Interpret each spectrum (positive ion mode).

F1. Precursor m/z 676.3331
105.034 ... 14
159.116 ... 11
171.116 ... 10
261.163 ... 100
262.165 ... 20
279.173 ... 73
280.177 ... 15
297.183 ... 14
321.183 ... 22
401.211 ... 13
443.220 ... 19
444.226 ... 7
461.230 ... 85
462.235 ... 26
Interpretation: Peaks explained: 321.183 C22H25O2+, 297.183 C20H25O2+, 279.173 C20H23O+, 261.163 C20H21+, 159.116 C12H15+, 105.034 C7H5O+. C35H50NO12+; most likely C35H46O12 as [M+NH4]+. No structure assigned. (p = 0.93). Elutes at 288 s.

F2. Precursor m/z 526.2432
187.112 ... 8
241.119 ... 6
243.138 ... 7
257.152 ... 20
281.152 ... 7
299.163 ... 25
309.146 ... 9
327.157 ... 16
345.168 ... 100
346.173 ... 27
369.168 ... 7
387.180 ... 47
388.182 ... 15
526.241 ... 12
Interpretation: Fragment formulas: 387.180 C22H27O6+, 345.168 C20H25O5+, 327.157 C20H23O4+, 309.146 C20H21O3+, 299.163 C19H23O3+, 257.152 C17H21O2+. C29H36NO8+; most likely C29H32O8 as [M+NH4]+. No structure assigned. (p = 0.95). Elutes at 289 s.

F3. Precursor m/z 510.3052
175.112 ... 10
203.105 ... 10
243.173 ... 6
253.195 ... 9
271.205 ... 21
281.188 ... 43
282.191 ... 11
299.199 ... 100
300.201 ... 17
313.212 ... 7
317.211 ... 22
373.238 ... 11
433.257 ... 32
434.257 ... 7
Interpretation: C27H44NO8+; most likely C27H40O8 as [M+NH4]+. No structure assigned. (p = 0.98). Elutes at 290 s.

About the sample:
Acquired on: Maxis II q-TOF
Preparation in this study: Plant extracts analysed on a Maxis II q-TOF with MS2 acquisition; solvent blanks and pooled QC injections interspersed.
Run type: pooled QC
Data set: Various plant parts
